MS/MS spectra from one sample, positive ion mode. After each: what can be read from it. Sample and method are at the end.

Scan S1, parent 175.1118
55.0553:18[C4H7+] 69.0708:24[C5H9+] 81.0707:8[C6H9+] 83.0863:100[C6H11+] 91.0549:13[C7H7+] 93.0706:34[C7H9+] 105.0705:16[C8H9+] 111.0811:48[C7H11O+] 117.0704:8[C9H9+] 119.0860:14[C9H11+] 129.0916:15 131.0860:37[C10H11+] 133.1017:30[C10H13+] 139.0759:38 147.0641:8 147.1173:14[C11H15+] 157.0865:95 175.1116:44[precursor]
Annotation?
The ion is C12H15O+. Possibly formed in the source. Estimated probability 0.99. Eluted at 11.3 min.

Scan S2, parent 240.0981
95.0248:23[C4H3N2O+] 100.0763:8[C5H10NO+] 107.0862:7[C8H11+] 113.0352:48[C4H5N2O2+] 117.0704:10[C9H9+] 126.0555:8[C6H8NO2+] 135.0809:7[C9H11O+] 163.0758:6 165.0665:22[C8H9N2O2+] 177.0912:7 179.0826:11[C9H11N2O2+] 180.0860:6 194.0936:100[C9H12N3O2+] 195.1021:7 212.0826:7 222.0883:9[C10H12N3O3+] 222.1143:8 240.0990:57[precursor]
What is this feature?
Likely formula C10H13N3O4 ([M+H]+, ion C10H14N3O4+). Class: Carboxylic acids and derivatives. Estimated probability 0.93. Eluted at 11.3 min.

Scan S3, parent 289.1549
88.0401:8[C3H6NO2+] 98.0971:50[C6H12N+] 116.1076:22[C6H14NO+] 130.0656:15[C9H8N+] 133.1017:13[C10H13+] 144.1024:64[C7H14NO2+] 157.0870:15[C8H13O3+] 158.0605:7[C10H8NO+] 179.1074:14[C11H15O2+] 186.1283:100[C13H16N+] 189.1281:7[C13H17O+] 193.1230:6[C12H17O2+] 197.1180:10[C11H17O3+] 225.1394:9[C15H17N2+] 235.1440:8 243.1498:91[C15H19N2O+] 271.1447:37[C16H19N2O2+] 289.1550:15[precursor]
Identity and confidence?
Likely formula C16H20N2O3 ([M+H]+, ion C16H21N2O3+). Estimated probability 0.97. Eluted at 11.3 min.
Structure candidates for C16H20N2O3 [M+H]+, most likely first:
CCC(C)C(NCC(=O)c1c[nH]c2ccccc12)C(=O)O (in silico) (15%)
something else (85%)

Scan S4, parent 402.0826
70.0660:6[C4H8N+] 72.0817:5 84.0816:6 86.0972:8 116.0712:6 186.1135:4 271.0974:10[C16H15O4+] 296.0566:17[C16H10NO5+] 310.0726:9[C17H12NO5+] 312.0877:36[C17H14NO5+] 314.0670:14[C16H12NO6+] 324.0514:11[C17H10NO6+] 328.0826:11[C17H14NO6+] 338.0670:95[C18H12NO6+] 342.0617:6[C17H12NO7+] 356.0774:100[C18H14NO7+] 366.0620:5[C19H12NO7+]
What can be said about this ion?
The ion is C19H16NO9+. Estimated probability 0.96. Eluted at 11.3 min.

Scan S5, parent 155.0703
57.0345:24[C3H5O+] 67.0552:51[C5H7+] 71.0501:14[C4H7O+] 79.0551:12[C6H7+] 81.0707:44[C6H9+] 83.0500:31[C5H7O+] 85.0656:10[C5H9O+] 91.0551:11[C7H7+] 93.0707:15[C7H9+] 95.0499:21[C6H7O+] 95.0863:100 97.0655:71[C6H9O+] 109.0655:48[C7H9O+] 109.1018:87 113.0603:13[C6H9O2+] 137.0602:19[C8H9O2+] 137.0965:27 155.0708:17[precursor]
What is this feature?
The ion is C8H11O3+. Estimated probability 1.00. Eluted at 11.3 min.

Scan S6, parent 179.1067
91.0549:17[C7H7+] 117.0705:6[C9H9+] 119.0860:100[C9H11+] 133.1015:29[C10H13+] 137.0964:12[C9H13O+] 161.0965:15[C11H13O+] 179.1071:25[precursor]
What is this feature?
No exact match. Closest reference: 3-hydroxy-4,6-nonadienoic acid, CCC=CC=CC(O)CC(=O)O ([M+H-H2O]+ 153.0910), shifted by +26.0157 (+C2H2). (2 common, 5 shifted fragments) Ion formula C11H15O2+. Reads as C2H2 more (two carbons and a double bond). Treat the relationship as a lead only. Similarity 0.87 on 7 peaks. Eluted at 11.3 min.

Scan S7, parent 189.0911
67.0552:5[C5H7+] 91.0550:18[C7H7+] 97.1020:5 105.0706:8[C8H9+] 117.0705:14[C9H9+] 119.0861:8[C9H11+] 125.0967:6 133.0652:5[C9H9O+] 133.1017:20[C10H13+] 143.0861:20[C11H11+] 145.1017:12[C11H13+] 147.0809:10[C10H11O+] 161.0966:100[C11H13O+] 162.0555:21 171.0809:10[C12H11O+] 189.0917:55[precursor]
Identity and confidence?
The ion is C12H13O2+. Estimated probability 1.00. Eluted at 11.4 min.

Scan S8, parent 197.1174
67.0552:7[C5H7+] 91.0550:13 93.0707:8[C7H9+] 95.0862:12[C7H11+] 97.0655:7[C6H9O+] 107.0862:21[C8H11+] 109.1018:11[C8H13+] 117.0705:8[C9H9+] 119.0861:100[C9H11+] 123.0810:15[C8H11O+] 133.1017:32[C10H13+] 137.0596:8[C8H9O2+] 137.0966:89[C9H13O+] 139.0759:12[C8H11O2+] 151.1123:15[C10H15O+] 161.0966:24[C11H13O+] 179.1073:58[C11H15O2+] 197.1174:20[precursor]
What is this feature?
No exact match. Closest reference: 5-(6-Methyl-6-hydroxyheptyl)furan-2(5H)-one, CC(C)(O)CCCCCC1C=CC(=O)O1 ([M+H-H2O]+ 195.1380), shifted by +1.9793 (+O -CH2). (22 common, 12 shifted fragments) Ion formula C11H17O3+. The formula is firmer than the structure. Eluted at 11.4 min.

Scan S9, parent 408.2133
84.0816:16[C5H10N+] 86.0972:100[C5H12N+] 120.0814:55[C8H10N+] 166.0869:8[C9H12NO2+] 243.1349:5[C11H19N2O4+] 279.1714:4[C15H23N2O3+]
What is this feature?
Likely formula C20H29N3O6 ([M+H]+, ion C20H30N3O6+). Estimated probability 0.96. Eluted at 11.4 min.
Structure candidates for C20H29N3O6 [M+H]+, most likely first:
CC(C)CC(NC(=O)CCC(N)C(=O)O)C(=O)NC(Cc1ccccc1)C(=O)O (in silico) (20%)
CCC(C)C(NC(=O)CCC(N)C(=O)O)C(=O)NC(Cc1ccccc1)C(=O)O (12%)
something else (68%)

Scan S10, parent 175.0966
55.0552:12[C4H7+] 69.0708:13[C5H9+] 83.0863:100[C6H11+] 111.0810:42[C7H11O+] 129.0915:7[C7H13O2+] 139.0758:7[C8H11O2+] 157.0863:25[C8H13O3+] 175.0970:22[precursor]
What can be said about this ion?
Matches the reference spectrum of Suberic acid. Formula C8H14O4, ion [M+H]+, structure O=C(O)CCCCCCC(=O)O. Lipid shorthand: FA 8:1;O2. Stereochemistry is not determined. (Lipids and lipid-like molecules / Fatty Acyls). Eluted at 11.4 min.

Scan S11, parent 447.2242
86.0972:100[C5H12N+] 159.0923:16[C10H11N2+] 188.0713:36[C11H10NO2+] 205.0980:25[C11H13N2O2+] 243.1348:9[C11H19N2O4+] 301.1558:6
Best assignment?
[M+H]+ of C22H30N4O6. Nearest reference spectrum Neogen, CCC(C)C(N)C(=O)NC(CCC(=O)O)C(=O)NC(Cc1c[nH]c2ccccc12)C(=O)O; the fit is partial, so an isomer is as likely. Eluted at 11.4 min.

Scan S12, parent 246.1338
69.0708:5[C5H9+] 86.0972:100[C5H12N+] 87.0448:5[C4H7O2+] 97.0291:12 114.0555:6[C5H8NO2+] 132.0659:6[C5H10NO3+] 132.1024:15[C6H14NO2+] 147.1173:6 182.1181:42[C10H16NO2+] 193.1231:7 200.1288:22[C10H18NO3+]
What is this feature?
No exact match. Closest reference: 2-(3-carboxypropanoylamino)-3-methylpentanoic acid, CCC(C)C(N=C(O)CCC(=O)O)C(=O)O ([M+H]+ 232.1179), shifted by +14.0157 (+CH2). (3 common, 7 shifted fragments) So [M+H]+ of C11H19NO5. Treat the relationship as a lead only. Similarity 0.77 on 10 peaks. Eluted at 11.5 min.

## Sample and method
Organism: Mus musculus
MS platform: Q-Exactive
Study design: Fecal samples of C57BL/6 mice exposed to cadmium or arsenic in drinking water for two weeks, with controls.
Sample: material: feces; medium: drinking water; time: 2 weeks exposure; method: nanoLC Q-Exactive positive DDA; strain: C57BL/6
Project: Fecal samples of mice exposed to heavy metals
